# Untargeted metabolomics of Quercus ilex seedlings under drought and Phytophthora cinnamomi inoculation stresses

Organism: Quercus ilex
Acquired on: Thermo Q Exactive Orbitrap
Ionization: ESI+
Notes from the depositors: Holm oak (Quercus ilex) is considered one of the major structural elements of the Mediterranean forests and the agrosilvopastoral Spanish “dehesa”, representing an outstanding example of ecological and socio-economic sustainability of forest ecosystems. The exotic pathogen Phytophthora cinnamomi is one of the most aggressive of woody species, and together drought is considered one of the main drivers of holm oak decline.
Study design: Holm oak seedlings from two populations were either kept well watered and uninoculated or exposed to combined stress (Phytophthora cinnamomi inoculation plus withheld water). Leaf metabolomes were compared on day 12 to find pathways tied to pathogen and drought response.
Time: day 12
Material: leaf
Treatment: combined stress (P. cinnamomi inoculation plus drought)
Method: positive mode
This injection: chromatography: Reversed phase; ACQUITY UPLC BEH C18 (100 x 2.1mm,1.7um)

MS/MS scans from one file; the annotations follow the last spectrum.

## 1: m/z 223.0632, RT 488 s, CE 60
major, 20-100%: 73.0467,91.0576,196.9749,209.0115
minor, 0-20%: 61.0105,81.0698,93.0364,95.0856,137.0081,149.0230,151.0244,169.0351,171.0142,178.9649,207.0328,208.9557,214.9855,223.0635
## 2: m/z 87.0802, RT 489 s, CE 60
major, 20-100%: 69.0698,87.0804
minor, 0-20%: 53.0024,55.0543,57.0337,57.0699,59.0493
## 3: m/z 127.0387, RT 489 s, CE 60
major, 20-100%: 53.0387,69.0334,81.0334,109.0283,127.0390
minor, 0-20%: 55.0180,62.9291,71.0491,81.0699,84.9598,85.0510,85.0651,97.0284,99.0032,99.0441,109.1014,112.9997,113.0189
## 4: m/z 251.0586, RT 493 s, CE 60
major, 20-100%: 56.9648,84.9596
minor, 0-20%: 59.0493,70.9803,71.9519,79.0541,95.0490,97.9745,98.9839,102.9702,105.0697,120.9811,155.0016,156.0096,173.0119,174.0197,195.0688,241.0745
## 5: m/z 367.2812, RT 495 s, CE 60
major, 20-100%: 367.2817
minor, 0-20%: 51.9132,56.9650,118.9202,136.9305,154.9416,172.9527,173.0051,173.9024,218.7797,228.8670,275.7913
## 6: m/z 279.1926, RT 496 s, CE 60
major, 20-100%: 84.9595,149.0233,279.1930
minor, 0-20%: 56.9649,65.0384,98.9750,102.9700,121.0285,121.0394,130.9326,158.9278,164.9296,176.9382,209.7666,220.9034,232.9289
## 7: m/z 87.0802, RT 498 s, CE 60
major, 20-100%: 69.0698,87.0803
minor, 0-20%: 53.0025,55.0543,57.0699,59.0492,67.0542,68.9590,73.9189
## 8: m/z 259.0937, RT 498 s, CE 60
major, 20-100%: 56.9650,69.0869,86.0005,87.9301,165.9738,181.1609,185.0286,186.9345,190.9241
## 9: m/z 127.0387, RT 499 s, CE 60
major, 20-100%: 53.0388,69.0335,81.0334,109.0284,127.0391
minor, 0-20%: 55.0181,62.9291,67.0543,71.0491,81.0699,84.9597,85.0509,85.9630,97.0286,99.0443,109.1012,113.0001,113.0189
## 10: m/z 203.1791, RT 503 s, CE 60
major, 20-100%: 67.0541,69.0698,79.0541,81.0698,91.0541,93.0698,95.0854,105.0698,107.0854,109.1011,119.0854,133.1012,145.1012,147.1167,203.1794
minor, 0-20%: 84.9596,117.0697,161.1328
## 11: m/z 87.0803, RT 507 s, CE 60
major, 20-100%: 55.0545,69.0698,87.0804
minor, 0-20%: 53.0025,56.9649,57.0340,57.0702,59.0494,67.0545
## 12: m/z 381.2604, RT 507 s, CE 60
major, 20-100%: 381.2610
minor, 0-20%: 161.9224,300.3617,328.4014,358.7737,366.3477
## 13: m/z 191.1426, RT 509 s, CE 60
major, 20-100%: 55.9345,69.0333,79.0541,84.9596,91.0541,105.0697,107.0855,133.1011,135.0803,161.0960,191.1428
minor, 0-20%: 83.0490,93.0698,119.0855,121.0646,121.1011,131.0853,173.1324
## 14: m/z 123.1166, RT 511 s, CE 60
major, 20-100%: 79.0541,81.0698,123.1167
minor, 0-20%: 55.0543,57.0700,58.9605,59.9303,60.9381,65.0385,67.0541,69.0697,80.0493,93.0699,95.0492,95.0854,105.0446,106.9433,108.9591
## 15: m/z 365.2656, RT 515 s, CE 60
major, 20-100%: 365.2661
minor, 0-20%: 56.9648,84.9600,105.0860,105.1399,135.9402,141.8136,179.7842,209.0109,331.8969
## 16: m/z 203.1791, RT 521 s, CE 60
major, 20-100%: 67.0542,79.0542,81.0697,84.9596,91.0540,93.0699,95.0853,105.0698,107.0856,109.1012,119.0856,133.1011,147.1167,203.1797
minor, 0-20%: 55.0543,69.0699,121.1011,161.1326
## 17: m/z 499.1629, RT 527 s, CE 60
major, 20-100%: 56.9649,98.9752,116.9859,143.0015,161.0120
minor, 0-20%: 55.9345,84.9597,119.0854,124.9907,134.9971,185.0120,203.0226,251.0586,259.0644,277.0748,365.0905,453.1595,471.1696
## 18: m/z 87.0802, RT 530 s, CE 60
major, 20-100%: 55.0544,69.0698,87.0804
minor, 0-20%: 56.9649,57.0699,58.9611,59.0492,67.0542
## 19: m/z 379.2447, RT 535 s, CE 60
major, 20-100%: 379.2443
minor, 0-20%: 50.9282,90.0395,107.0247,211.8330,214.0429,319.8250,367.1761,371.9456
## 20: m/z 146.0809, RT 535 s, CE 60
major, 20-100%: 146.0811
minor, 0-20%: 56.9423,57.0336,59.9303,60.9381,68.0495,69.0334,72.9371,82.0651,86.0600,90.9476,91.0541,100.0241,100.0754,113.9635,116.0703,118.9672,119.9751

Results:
1 (223.0632): Not annotated.
2 (87.0802): C5H11O+; most likely C5H10O as [M+H]+. No structure assigned.
Annotated peaks: m/z 55.0543 C4H7+ loss of CH4O; m/z 57.0699 C4H9+ loss of CH2O; m/z 59.0493 C3H7O+ loss of C2H4; m/z 69.0698 C5H9+ loss of H2O; m/z 87.0804 precursor
Candidates for C5H10O [M+H]+, with the chance of each: Cyclopentanol, OC1CCCC1 (0.25); 2-Methyltetrahydrofuran, CC1CCCO1 (0.05); Isoprenol, C=C(C)CCO (0.04); Tetrahydropyran, C1CCOCC1 (0.03); other (0.63)
3 (127.0387): The ion is C6H7O3+. Estimated probability 1.00.
Annotated peaks: m/z 53.0387 C4H5+ loss of C2H2O3; m/z 55.0180 C3H3O+ loss of C3H4O2; m/z 69.0334 C4H5O+ loss of C2H2O2; m/z 71.0491 C4H7O+ loss of C2O2; m/z 81.0334 C5H5O+ loss of CH2O2; m/z 97.0284 C5H5O2+ loss of CH2O; m/z 99.0441 C5H7O2+ loss of CO; m/z 109.0283 C6H5O2+ loss of H2O; m/z 127.0390 precursor
4 (251.0586): No confident match or formula.
5 (367.2812): No annotation.
6 (279.1926): Not annotated.
7 (87.0802): C5H11O+; most likely C5H10O as [M+H]+. No structure assigned.
Annotated peaks: m/z 55.0543 C4H7+ loss of CH4O; m/z 57.0699 C4H9+ loss of CH2O; m/z 59.0492 C3H7O+ loss of C2H4; m/z 69.0698 C5H9+ loss of H2O; m/z 87.0803 precursor
Candidates for C5H10O [M+H]+, with the chance of each: Cyclopentanol, OC1CCCC1 (0.25); 2-Methyltetrahydrofuran, CC1CCCO1 (0.05); Isoprenol, C=C(C)CCO (0.04); Tetrahydropyran, C1CCOCC1 (0.03); other (0.63)
8 (259.0937): Not annotated.
9 (127.0387): The ion is C6H7O3+.
Annotated peaks: m/z 53.0388 C4H5+ loss of C2H2O3; m/z 55.0181 C3H3O+ loss of C3H4O2; m/z 69.0335 C4H5O+ loss of C2H2O2; m/z 71.0491 C4H7O+ loss of C2O2; m/z 81.0334 C5H5O+ loss of CH2O2; m/z 97.0286 C5H5O2+ loss of CH2O; m/z 99.0443 C5H7O2+ loss of CO; m/z 109.0284 C6H5O2+ loss of H2O; m/z 127.0391 precursor
10 (203.1791): The ion is C15H23+. Estimated probability 1.00.
Annotated peaks: m/z 67.0541 C5H7+; m/z 69.0698 C5H9+; m/z 79.0541 C6H7+; m/z 81.0698 C6H9+; m/z 91.0541 C7H7+; m/z 93.0698 C7H9+; m/z 95.0854 C7H11+; m/z 105.0698 C8H9+ loss of C7H14; m/z 107.0854 C8H11+ loss of C7H12; m/z 109.1011 C8H13+ loss of C7H10; m/z 117.0697 C9H9+ loss of C6H14; m/z 119.0854 C9H11+ loss of C6H12; m/z 133.1012 C10H13+ loss of C5H10; m/z 145.1012 C11H13+ loss of C4H10; m/z 147.1167 C11H15+ loss of C4H8; m/z 161.1328 C12H17+ loss of C3H6; m/z 203.1794 precursor
11 (87.0803): C5H11O+; most likely C5H10O as [M+H]+. No structure assigned. Estimated probability 0.97.
Annotated peaks: m/z 55.0545 C4H7+ loss of CH4O; m/z 57.0340 C3H5O+ loss of C2H6; m/z 57.0702 C4H9+ loss of CH2O; m/z 59.0494 C3H7O+ loss of C2H4; m/z 69.0698 C5H9+ loss of H2O; m/z 87.0804 precursor
Candidates for C5H10O [M+H]+, with the chance of each: Cyclopentanol, OC1CCCC1 (0.25); 2-Methyltetrahydrofuran, CC1CCCO1 (0.05); Isoprenol, C=C(C)CCO (0.04); Tetrahydropyran, C1CCOCC1 (0.03); other (0.63)
12 (381.2604): No confident match or formula.
13 (191.1426): The ion is C13H19O+. Estimated probability 1.00.
Annotated peaks: m/z 69.0333 C4H5O+; m/z 79.0541 C6H7+; m/z 83.0490 C5H7O+; m/z 91.0541 C7H7+; m/z 93.0698 C7H9+ loss of C6H10O; m/z 105.0697 C8H9+ loss of C5H10O; m/z 107.0855 C8H11+ loss of C5H8O; m/z 119.0855 C9H11+ loss of C4H8O; m/z 121.0646 C8H9O+ loss of C5H10; m/z 121.1011 C9H13+ loss of C4H6O; m/z 131.0853 C10H11+ loss of C3H8O; m/z 133.1011 C10H13+ loss of C3H6O; m/z 135.0803 C9H11O+ loss of C4H8; m/z 161.0960 C11H13O+ loss of C2H6; m/z 173.1324 C13H17+ loss of H2O; m/z 191.1428 precursor
14 (123.1166): The ion is C9H15+.
Annotated peaks: m/z 55.0543 C4H7+ loss of C5H8; m/z 67.0541 C5H7+ loss of C4H8; m/z 79.0541 C6H7+ loss of C3H8; m/z 81.0698 C6H9+ loss of C3H6; m/z 93.0699 C7H9+ loss of C2H6; m/z 95.0854 C7H11+ loss of C2H4; m/z 123.1167 precursor
15 (365.2656): Not annotated.
16 (203.1791): The ion is C15H23+. Estimated probability 1.00.
Annotated peaks: m/z 55.0543 C4H7+; m/z 67.0542 C5H7+; m/z 69.0699 C5H9+; m/z 79.0542 C6H7+; m/z 81.0697 C6H9+; m/z 91.0540 C7H7+; m/z 93.0699 C7H9+; m/z 95.0853 C7H11+; m/z 105.0698 C8H9+ loss of C7H14; m/z 107.0856 C8H11+ loss of C7H12; m/z 109.1012 C8H13+ loss of C7H10; m/z 119.0856 C9H11+ loss of C6H12; m/z 121.1011 C9H13+ loss of C6H10; m/z 133.1011 C10H13+ loss of C5H10; m/z 147.1167 C11H15+ loss of C4H8; m/z 161.1326 C12H17+ loss of C3H6; m/z 203.1797 precursor
17 (499.1629): No annotation.
18 (87.0802): C5H11O+; most likely C5H10O as [M+H]+. No structure assigned.
Annotated peaks: m/z 55.0544 C4H7+ loss of CH4O; m/z 57.0699 C4H9+ loss of CH2O; m/z 59.0492 C3H7O+ loss of C2H4; m/z 69.0698 C5H9+ loss of H2O; m/z 87.0804 precursor
Candidates for C5H10O [M+H]+, with the chance of each: Pentanal, CCCCC=O (0.06); 2-Pentanone, CCCC(C)=O (0.05); Isovaleraldehyde, CC(C)CC=O (0.05); other (0.84)
19 (379.2447): Not annotated.
20 (146.0809): The ion is C6H12NO3+. Estimated probability 0.99.
Annotated peaks: m/z 57.0336 C3H5O+ loss of C3H7NO2; m/z 68.0495 C4H6N+ loss of C2H6O3; m/z 69.0334 C4H5O+ loss of C2H7NO2; m/z 82.0651 C5H8N+ loss of CH2O2 + H2O; m/z 86.0600 C4H8NO+ loss of C2H4O2; m/z 100.0754 C5H10NO+ loss of CH2O2; m/z 116.0703 C5H10NO2+ loss of CH2O; m/z 146.0811 precursor
Candidates for C6H11NO3 [M+H]+, with the chance of each: OCC12COCN1COC2 (0.21); other (0.79)
